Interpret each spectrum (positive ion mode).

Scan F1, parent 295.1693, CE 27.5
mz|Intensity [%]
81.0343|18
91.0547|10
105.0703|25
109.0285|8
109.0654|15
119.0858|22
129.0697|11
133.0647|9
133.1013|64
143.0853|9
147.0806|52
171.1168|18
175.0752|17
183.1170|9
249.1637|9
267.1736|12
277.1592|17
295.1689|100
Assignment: The ion is C20H23O2+. (p = 1.00).
Peak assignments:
  m/z 81.0343 C5H5O+
  m/z 91.0547 C7H7+
  m/z 105.0703 C8H9+
  m/z 109.0285 C6H5O2+
  m/z 109.0654 C7H9O+
  m/z 119.0858 C9H11+
  m/z 129.0697 C10H9+
  m/z 133.0647 C9H9O+
  m/z 133.1013 C10H13+
  m/z 143.0853 C11H11+
  m/z 147.0806 C10H11O+
  m/z 171.1168 C13H15+
  m/z 175.0752 C11H11O2+
  m/z 183.1170 C14H15+
  m/z 249.1637 C19H21+ loss of CH2O2
  m/z 267.1736 C19H23O+ loss of CO
  m/z 277.1592 C20H21O+ loss of H2O
  m/z 295.1689 C20H23O2+ (precursor)

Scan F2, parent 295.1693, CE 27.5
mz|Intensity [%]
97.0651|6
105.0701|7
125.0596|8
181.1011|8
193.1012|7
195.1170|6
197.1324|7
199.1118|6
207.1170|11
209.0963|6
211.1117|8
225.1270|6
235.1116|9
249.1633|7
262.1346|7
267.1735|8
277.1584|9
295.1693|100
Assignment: The ion is C20H23O2+. (p = 1.00).
Peak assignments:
  m/z 97.0651 C6H9O+
  m/z 105.0701 C8H9+
  m/z 125.0596 C7H9O2+
  m/z 181.1011 C14H13+
  m/z 193.1012 C15H13+
  m/z 195.1170 C15H15+
  m/z 197.1324 C15H17+ loss of C5H6O2
  m/z 199.1118 C14H15O+ loss of C6H8O
  m/z 207.1170 C16H15+ loss of C4H8O2
  m/z 209.0963 C15H13O+ loss of C5H10O
  m/z 211.1117 C15H15O+ loss of C5H8O
  m/z 225.1270 C16H17O+ loss of C4H6O
  m/z 235.1116 C17H15O+ loss of C3H8O
  m/z 249.1633 C19H21+ loss of CH2O2
  m/z 262.1346 C19H18O+•
  m/z 277.1584 C20H21O+ loss of H2O
  m/z 295.1693 C20H23O2+ (precursor)

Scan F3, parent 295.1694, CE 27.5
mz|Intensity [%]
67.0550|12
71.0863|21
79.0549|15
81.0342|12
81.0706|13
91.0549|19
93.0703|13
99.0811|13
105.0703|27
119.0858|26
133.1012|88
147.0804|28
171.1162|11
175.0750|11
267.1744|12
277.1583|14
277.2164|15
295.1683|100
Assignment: The ion is C20H23O2+. (p = 1.00).
Peak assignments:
  m/z 67.0550 C5H7+
  m/z 71.0863 C5H11+
  m/z 79.0549 C6H7+
  m/z 81.0342 C5H5O+
  m/z 81.0706 C6H9+
  m/z 91.0549 C7H7+
  m/z 93.0703 C7H9+
  m/z 99.0811 C6H11O+
  m/z 105.0703 C8H9+
  m/z 119.0858 C9H11+
  m/z 133.1012 C10H13+
  m/z 147.0804 C10H11O+
  m/z 171.1162 C13H15+
  m/z 175.0750 C11H11O2+
  m/z 267.1744 C19H23O+ loss of CO
  m/z 277.1583 C20H21O+ loss of H2O
  m/z 295.1683 C20H23O2+ (precursor)

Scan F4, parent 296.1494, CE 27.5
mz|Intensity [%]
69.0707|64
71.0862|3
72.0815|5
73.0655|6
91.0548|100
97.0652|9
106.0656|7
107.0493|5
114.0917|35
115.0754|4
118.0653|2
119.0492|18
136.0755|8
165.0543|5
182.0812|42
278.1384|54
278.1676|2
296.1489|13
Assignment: Ion C15H22NO5+, likely [M+H]+ of C15H21NO5; structure open. (p = 0.99).
Peak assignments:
  m/z 69.0707 C5H9+
  m/z 72.0815 C4H10N+
  m/z 73.0655 C4H9O+
  m/z 91.0548 C7H7+
  m/z 97.0652 C6H9O+
  m/z 106.0656 C7H8N+
  m/z 107.0493 C7H7O+
  m/z 114.0917 C6H12NO+
  m/z 115.0754 C6H11O2+
  m/z 119.0492 C8H7O+
  m/z 136.0755 C8H10NO+
  m/z 165.0543 C9H9O3+
  m/z 182.0812 C9H12NO3+
  m/z 278.1384 C15H20NO4+ loss of H2O
  m/z 296.1489 C15H22NO5+ (precursor)

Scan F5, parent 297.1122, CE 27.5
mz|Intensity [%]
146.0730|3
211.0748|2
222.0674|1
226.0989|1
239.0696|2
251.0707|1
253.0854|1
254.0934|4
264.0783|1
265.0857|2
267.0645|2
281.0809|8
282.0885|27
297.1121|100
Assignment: Ion C18H17O4+, likely [M+H]+ of C18H16O4; structure open. Class: Flavonoids. (p = 0.94).
Peak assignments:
  m/z 146.0730 C10H10O+•
  m/z 211.0748 C14H11O2+ loss of C4H6O2
  m/z 239.0696 C15H11O3+ loss of C3H6O
  m/z 253.0854 C16H13O3+ loss of C2H4O
  m/z 254.0934 C16H14O3+•
  m/z 265.0857 C17H13O3+ loss of CH4O
  m/z 267.0645 C16H11O4+ loss of C2H6
  m/z 281.0809 C17H13O4+ loss of CH4
  m/z 282.0885 C17H14O4+•
  m/z 297.1121 C18H17O4+ (precursor)
Ranked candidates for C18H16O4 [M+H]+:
  Dimethylstrobochrysin, COc1cc2oc(-c3ccccc3)cc(=O)c2c(OC)c1C (0.06)
  Cryptochrysin, Di-methyl ether, COc1cc(OC)c2c(=O)cc(-c3ccccc3)oc2c1C (0.04)
  not listed (0.90)

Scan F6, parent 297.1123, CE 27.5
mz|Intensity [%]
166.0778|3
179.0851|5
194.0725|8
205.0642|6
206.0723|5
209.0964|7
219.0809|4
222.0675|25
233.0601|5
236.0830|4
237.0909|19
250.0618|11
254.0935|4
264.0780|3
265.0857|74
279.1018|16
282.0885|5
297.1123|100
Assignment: The ion is C18H17O4+. (p = 0.99).
Peak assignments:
  m/z 179.0851 C14H11+
  m/z 194.0725 C14H10O+•
  m/z 205.0642 C15H9O+ loss of C3H8O3
  m/z 209.0964 C15H13O+ loss of C3H4O3
  m/z 219.0809 C16H11O+ loss of C2H6O3
  m/z 222.0675 C15H10O2+•
  m/z 233.0601 C16H9O2+ loss of C2H8O2
  m/z 237.0909 C16H13O2+ loss of C2H4O2
  m/z 250.0618 C16H10O3+•
  m/z 265.0857 C17H13O3+ loss of CH4O
  m/z 279.1018 C18H15O3+ loss of H2O
  m/z 297.1123 C18H17O4+ (precursor)

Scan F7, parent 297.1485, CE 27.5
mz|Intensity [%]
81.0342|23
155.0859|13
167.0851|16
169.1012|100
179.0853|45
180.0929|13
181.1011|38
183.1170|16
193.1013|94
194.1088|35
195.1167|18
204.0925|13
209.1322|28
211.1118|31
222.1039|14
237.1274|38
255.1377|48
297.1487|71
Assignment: The ion is C19H21O3+. (p = 1.00).
Peak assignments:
  m/z 81.0342 C5H5O+
  m/z 155.0859 C12H11+
  m/z 167.0851 C13H11+
  m/z 169.1012 C13H13+
  m/z 179.0853 C14H11+
  m/z 180.0929 C14H12+•
  m/z 181.1011 C14H13+
  m/z 183.1170 C14H15+
  m/z 193.1013 C15H13+
  m/z 194.1088 C15H14+•
  m/z 195.1167 C15H15+
  m/z 209.1322 C16H17+ loss of C3H4O3
  m/z 211.1118 C15H15O+ loss of C4H6O2
  m/z 222.1039 C16H14O+•
  m/z 237.1274 C17H17O+ loss of C2H4O2
  m/z 255.1377 C17H19O2+ loss of C2H2O
  m/z 297.1487 C19H21O3+ (precursor)

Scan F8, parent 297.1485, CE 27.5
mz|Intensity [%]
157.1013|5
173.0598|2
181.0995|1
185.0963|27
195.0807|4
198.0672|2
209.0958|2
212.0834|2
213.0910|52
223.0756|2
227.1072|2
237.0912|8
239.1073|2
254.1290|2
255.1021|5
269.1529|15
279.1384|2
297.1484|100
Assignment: The ion is C19H21O3+. Class: Prenol lipids. (p = 1.00).
Peak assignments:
  m/z 157.1013 C12H13+
  m/z 173.0598 C11H9O2+
  m/z 185.0963 C13H13O+
  m/z 195.0807 C14H11O+
  m/z 209.0958 C15H13O+ loss of C4H8O2
  m/z 213.0910 C14H13O2+ loss of C5H8O
  m/z 223.0756 C15H11O2+ loss of C4H10O
  m/z 227.1072 C15H15O2+ loss of C4H6O
  m/z 237.0912 C16H13O2+ loss of C3H8O
  m/z 255.1021 C16H15O3+ loss of C3H6
  m/z 269.1529 C18H21O2+ loss of CO
  m/z 279.1384 C19H19O2+ loss of H2O
  m/z 297.1484 C19H21O3+ (precursor)

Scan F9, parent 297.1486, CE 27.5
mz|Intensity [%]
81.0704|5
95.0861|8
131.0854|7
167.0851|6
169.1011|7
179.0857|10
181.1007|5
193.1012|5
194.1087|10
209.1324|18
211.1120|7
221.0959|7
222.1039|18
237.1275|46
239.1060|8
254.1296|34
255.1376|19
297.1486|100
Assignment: The ion is C19H21O3+. (p = 1.00).
Peak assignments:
  m/z 81.0704 C6H9+
  m/z 95.0861 C7H11+
  m/z 131.0854 C10H11+
  m/z 167.0851 C13H11+
  m/z 169.1011 C13H13+
  m/z 179.0857 C14H11+
  m/z 181.1007 C14H13+
  m/z 193.1012 C15H13+
  m/z 194.1087 C15H14+•
  m/z 209.1324 C16H17+ loss of C3H4O3
  m/z 211.1120 C15H15O+ loss of C4H6O2
  m/z 221.0959 C16H13O+ loss of C3H8O2
  m/z 222.1039 C16H14O+•
  m/z 237.1275 C17H17O+ loss of C2H4O2
  m/z 239.1060 C16H15O2+ loss of C3H6O
  m/z 254.1296 C17H18O2+•
  m/z 255.1376 C17H19O2+ loss of C2H2O
  m/z 297.1486 C19H21O3+ (precursor)

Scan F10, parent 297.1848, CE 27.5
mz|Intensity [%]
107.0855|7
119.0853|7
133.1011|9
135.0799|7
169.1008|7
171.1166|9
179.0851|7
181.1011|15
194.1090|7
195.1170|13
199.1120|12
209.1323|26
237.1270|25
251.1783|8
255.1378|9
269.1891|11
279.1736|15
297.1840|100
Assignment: The ion is C20H25O2+. (p = 1.00).
Peak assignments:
  m/z 107.0855 C8H11+
  m/z 119.0853 C9H11+
  m/z 133.1011 C10H13+
  m/z 135.0799 C9H11O+
  m/z 169.1008 C13H13+
  m/z 171.1166 C13H15+
  m/z 179.0851 C14H11+
  m/z 181.1011 C14H13+
  m/z 194.1090 C15H14+•
  m/z 195.1170 C15H15+
  m/z 199.1120 C14H15O+ loss of C6H10O
  m/z 209.1323 C16H17+ loss of C4H8O2
  m/z 237.1270 C17H17O+ loss of C3H8O
  m/z 255.1378 C17H19O2+ loss of C3H6
  m/z 279.1736 C20H23O+ loss of H2O
  m/z 297.1840 C20H25O2+ (precursor)

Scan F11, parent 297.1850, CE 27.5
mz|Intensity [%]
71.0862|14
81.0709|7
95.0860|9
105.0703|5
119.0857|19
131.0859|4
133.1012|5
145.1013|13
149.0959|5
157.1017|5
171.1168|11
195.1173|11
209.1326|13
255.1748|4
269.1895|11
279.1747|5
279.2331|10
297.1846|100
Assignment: The ion is C20H25O2+. (p = 1.00).
Peak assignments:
  m/z 71.0862 C5H11+
  m/z 81.0709 C6H9+
  m/z 95.0860 C7H11+
  m/z 105.0703 C8H9+
  m/z 119.0857 C9H11+
  m/z 131.0859 C10H11+
  m/z 133.1012 C10H13+
  m/z 145.1013 C11H13+
  m/z 149.0959 C10H13O+
  m/z 157.1017 C12H13+
  m/z 171.1168 C13H15+
  m/z 195.1173 C15H15+
  m/z 209.1326 C16H17+ loss of C4H8O2
  m/z 255.1748 C18H23O+ loss of C2H2O
  m/z 269.1895 C19H25O+ loss of CO
  m/z 279.1747 C20H23O+ loss of H2O
  m/z 297.1846 C20H25O2+ (precursor)
Ranked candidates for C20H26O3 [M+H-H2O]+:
  4-Oxoretinoic acid, CC(C=CC1=C(C)C(=O)CCC1(C)C)=CC=CC(C)=CC(=O)O (0.16)
  4-Oxo-13-cis-retinoate, CC(C=CC1=C(C)CCC(=O)C1(C)C)=CC=CC(C)=CC(=O)O (0.03)
  not listed (0.81)

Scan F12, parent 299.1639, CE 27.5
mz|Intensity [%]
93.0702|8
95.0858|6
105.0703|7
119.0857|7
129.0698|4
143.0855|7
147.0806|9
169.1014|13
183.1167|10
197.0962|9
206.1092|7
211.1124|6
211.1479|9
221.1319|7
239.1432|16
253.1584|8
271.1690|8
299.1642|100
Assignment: The ion is C19H23O3+. (p = 0.99).
Peak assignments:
  m/z 93.0702 C7H9+
  m/z 95.0858 C7H11+
  m/z 105.0703 C8H9+
  m/z 119.0857 C9H11+
  m/z 129.0698 C10H9+
  m/z 143.0855 C11H11+
  m/z 147.0806 C10H11O+
  m/z 169.1014 C13H13+
  m/z 183.1167 C14H15+
  m/z 197.0962 C14H13O+
  m/z 206.1092 C16H14+•
  m/z 211.1124 C15H15O+ loss of C4H8O2
  m/z 211.1479 C16H19+ loss of C3H4O3
  m/z 221.1319 C17H17+ loss of C2H6O3
  m/z 239.1432 C17H19O+ loss of C2H4O2
  m/z 253.1584 C18H21O+ loss of CH2O2
  m/z 271.1690 C18H23O2+ loss of CO
  m/z 299.1642 C19H23O3+ (precursor)

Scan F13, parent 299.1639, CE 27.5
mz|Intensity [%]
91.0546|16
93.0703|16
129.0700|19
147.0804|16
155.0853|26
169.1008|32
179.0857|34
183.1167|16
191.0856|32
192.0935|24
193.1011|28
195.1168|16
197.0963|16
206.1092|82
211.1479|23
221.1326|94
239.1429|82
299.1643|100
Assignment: The ion is C19H23O3+. (p = 0.96).
Peak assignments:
  m/z 91.0546 C7H7+
  m/z 93.0703 C7H9+
  m/z 129.0700 C10H9+
  m/z 147.0804 C10H11O+
  m/z 155.0853 C12H11+
  m/z 169.1008 C13H13+
  m/z 179.0857 C14H11+
  m/z 183.1167 C14H15+
  m/z 192.0935 C15H12+•
  m/z 193.1011 C15H13+
  m/z 195.1168 C15H15+
  m/z 197.0963 C14H13O+
  m/z 206.1092 C16H14+•
  m/z 211.1479 C16H19+ loss of C3H4O3
  m/z 221.1326 C17H17+ loss of C2H6O3
  m/z 239.1429 C17H19O+ loss of C2H4O2
  m/z 299.1643 C19H23O3+ (precursor)

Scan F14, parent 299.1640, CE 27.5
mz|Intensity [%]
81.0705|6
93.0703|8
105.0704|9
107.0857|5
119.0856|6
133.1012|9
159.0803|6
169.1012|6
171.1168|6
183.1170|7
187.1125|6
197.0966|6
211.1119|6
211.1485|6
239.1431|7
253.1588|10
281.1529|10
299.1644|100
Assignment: The ion is C19H23O3+. (p = 1.00).
Peak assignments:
  m/z 81.0705 C6H9+
  m/z 93.0703 C7H9+
  m/z 105.0704 C8H9+
  m/z 107.0857 C8H11+
  m/z 119.0856 C9H11+
  m/z 133.1012 C10H13+
  m/z 159.0803 C11H11O+
  m/z 169.1012 C13H13+
  m/z 171.1168 C13H15+
  m/z 183.1170 C14H15+
  m/z 187.1125 C13H15O+
  m/z 197.0966 C14H13O+
  m/z 211.1119 C15H15O+ loss of C4H8O2
  m/z 211.1485 C16H19+ loss of C3H4O3
  m/z 239.1431 C17H19O+ loss of C2H4O2
  m/z 253.1588 C18H21O+ loss of CH2O2
  m/z 281.1529 C19H21O2+ loss of H2O
  m/z 299.1644 C19H23O3+ (precursor)

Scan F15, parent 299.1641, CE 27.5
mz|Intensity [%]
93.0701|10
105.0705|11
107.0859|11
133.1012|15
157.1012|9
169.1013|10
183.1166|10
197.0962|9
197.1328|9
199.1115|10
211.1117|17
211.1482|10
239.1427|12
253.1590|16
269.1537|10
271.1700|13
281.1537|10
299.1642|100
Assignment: The ion is C19H23O3+. (p = 1.00).
Peak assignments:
  m/z 93.0701 C7H9+
  m/z 105.0705 C8H9+
  m/z 107.0859 C8H11+
  m/z 133.1012 C10H13+
  m/z 157.1012 C12H13+
  m/z 169.1013 C13H13+
  m/z 183.1166 C14H15+
  m/z 197.0962 C14H13O+
  m/z 197.1328 C15H17+
  m/z 199.1115 C14H15O+
  m/z 211.1117 C15H15O+ loss of C4H8O2
  m/z 211.1482 C16H19+ loss of C3H4O3
  m/z 239.1427 C17H19O+ loss of C2H4O2
  m/z 253.1590 C18H21O+ loss of CH2O2
  m/z 269.1537 C18H21O2+ loss of CH2O
  m/z 271.1700 C18H23O2+ loss of CO
  m/z 281.1537 C19H21O2+ loss of H2O
  m/z 299.1642 C19H23O3+ (precursor)

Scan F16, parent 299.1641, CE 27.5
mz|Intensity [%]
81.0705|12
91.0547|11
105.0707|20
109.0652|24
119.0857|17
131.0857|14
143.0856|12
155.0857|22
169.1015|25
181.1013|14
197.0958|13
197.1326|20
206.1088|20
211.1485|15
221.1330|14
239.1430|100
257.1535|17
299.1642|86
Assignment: The ion is C19H23O3+. (p = 0.99).
Peak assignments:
  m/z 81.0705 C6H9+
  m/z 91.0547 C7H7+
  m/z 105.0707 C8H9+
  m/z 109.0652 C7H9O+
  m/z 119.0857 C9H11+
  m/z 131.0857 C10H11+
  m/z 143.0856 C11H11+
  m/z 155.0857 C12H11+
  m/z 169.1015 C13H13+
  m/z 181.1013 C14H13+
  m/z 197.0958 C14H13O+
  m/z 197.1326 C15H17+
  m/z 206.1088 C16H14+•
  m/z 211.1485 C16H19+ loss of C3H4O3
  m/z 221.1330 C17H17+ loss of C2H6O3
  m/z 239.1430 C17H19O+ loss of C2H4O2
  m/z 257.1535 C17H21O2+ loss of C2H2O
  m/z 299.1642 C19H23O3+ (precursor)

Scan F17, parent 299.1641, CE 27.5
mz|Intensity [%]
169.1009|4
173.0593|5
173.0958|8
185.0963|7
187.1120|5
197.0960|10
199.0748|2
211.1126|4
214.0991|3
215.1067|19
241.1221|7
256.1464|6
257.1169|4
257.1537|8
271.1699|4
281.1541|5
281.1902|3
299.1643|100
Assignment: The ion is C19H23O3+. (p = 1.00).
Peak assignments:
  m/z 169.1009 C13H13+
  m/z 173.0593 C11H9O2+
  m/z 173.0958 C12H13O+
  m/z 185.0963 C13H13O+
  m/z 187.1120 C13H15O+
  m/z 197.0960 C14H13O+
  m/z 199.0748 C13H11O2+
  m/z 211.1126 C15H15O+ loss of C4H8O2
  m/z 214.0991 C14H14O2+•
  m/z 215.1067 C14H15O2+ loss of C5H8O
  m/z 241.1221 C16H17O2+ loss of C3H6O
  m/z 256.1464 C17H20O2+•
  m/z 257.1169 C16H17O3+ loss of C3H6
  m/z 257.1537 C17H21O2+ loss of C2H2O
  m/z 271.1699 C18H23O2+ loss of CO
  m/z 281.1541 C19H21O2+ loss of H2O
  m/z 299.1643 C19H23O3+ (precursor)

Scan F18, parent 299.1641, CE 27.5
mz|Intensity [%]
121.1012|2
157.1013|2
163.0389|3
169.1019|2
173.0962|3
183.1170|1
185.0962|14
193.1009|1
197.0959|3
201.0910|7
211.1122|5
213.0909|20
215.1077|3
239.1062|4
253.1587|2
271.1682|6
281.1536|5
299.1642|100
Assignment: The ion is C19H23O3+. (p = 1.00).
Peak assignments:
  m/z 121.1012 C9H13+
  m/z 157.1013 C12H13+
  m/z 163.0389 C9H7O3+
  m/z 169.1019 C13H13+
  m/z 173.0962 C12H13O+
  m/z 183.1170 C14H15+
  m/z 185.0962 C13H13O+
  m/z 193.1009 C15H13+
  m/z 197.0959 C14H13O+
  m/z 201.0910 C13H13O2+ loss of C6H10O
  m/z 211.1122 C15H15O+ loss of C4H8O2
  m/z 213.0909 C14H13O2+ loss of C5H10O
  m/z 215.1077 C14H15O2+ loss of C5H8O
  m/z 239.1062 C16H15O2+ loss of C3H8O
  m/z 253.1587 C18H21O+ loss of CH2O2
  m/z 281.1536 C19H21O2+ loss of H2O
  m/z 299.1642 C19H23O3+ (precursor)

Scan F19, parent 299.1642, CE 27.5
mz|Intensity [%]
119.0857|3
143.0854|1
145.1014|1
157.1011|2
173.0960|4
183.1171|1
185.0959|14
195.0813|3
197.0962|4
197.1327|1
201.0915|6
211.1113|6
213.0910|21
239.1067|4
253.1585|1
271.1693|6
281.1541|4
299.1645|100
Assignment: The ion is C19H23O3+. (p = 1.00).
Peak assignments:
  m/z 119.0857 C9H11+
  m/z 143.0854 C11H11+
  m/z 145.1014 C11H13+
  m/z 157.1011 C12H13+
  m/z 173.0960 C12H13O+
  m/z 183.1171 C14H15+
  m/z 185.0959 C13H13O+
  m/z 195.0813 C14H11O+
  m/z 197.0962 C14H13O+
  m/z 197.1327 C15H17+
  m/z 201.0915 C13H13O2+ loss of C6H10O
  m/z 211.1113 C15H15O+ loss of C4H8O2
  m/z 213.0910 C14H13O2+ loss of C5H10O
  m/z 239.1067 C16H15O2+ loss of C3H8O
  m/z 253.1585 C18H21O+ loss of CH2O2
  m/z 271.1693 C18H23O2+ loss of CO
  m/z 281.1541 C19H21O2+ loss of H2O
  m/z 299.1645 C19H23O3+ (precursor)

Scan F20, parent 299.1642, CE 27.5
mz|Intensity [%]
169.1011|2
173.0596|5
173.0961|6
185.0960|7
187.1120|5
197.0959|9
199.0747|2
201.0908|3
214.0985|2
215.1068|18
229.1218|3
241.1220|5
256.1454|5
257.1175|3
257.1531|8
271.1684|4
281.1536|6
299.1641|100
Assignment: The ion is C19H23O3+. (p = 1.00).
Peak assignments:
  m/z 169.1011 C13H13+
  m/z 173.0596 C11H9O2+
  m/z 173.0961 C12H13O+
  m/z 185.0960 C13H13O+
  m/z 187.1120 C13H15O+
  m/z 197.0959 C14H13O+
  m/z 199.0747 C13H11O2+
  m/z 201.0908 C13H13O2+ loss of C6H10O
  m/z 215.1068 C14H15O2+ loss of C5H8O
  m/z 229.1218 C15H17O2+ loss of C4H6O
  m/z 241.1220 C16H17O2+ loss of C3H6O
  m/z 256.1454 C17H20O2+•
  m/z 257.1175 C16H17O3+ loss of C3H6
  m/z 257.1531 C17H21O2+ loss of C2H2O
  m/z 281.1536 C19H21O2+ loss of H2O
  m/z 299.1641 C19H23O3+ (precursor)

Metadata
Organism listed for the study: Taxus wallichiana var. chinensis
Instrument: Q Exactive
Study: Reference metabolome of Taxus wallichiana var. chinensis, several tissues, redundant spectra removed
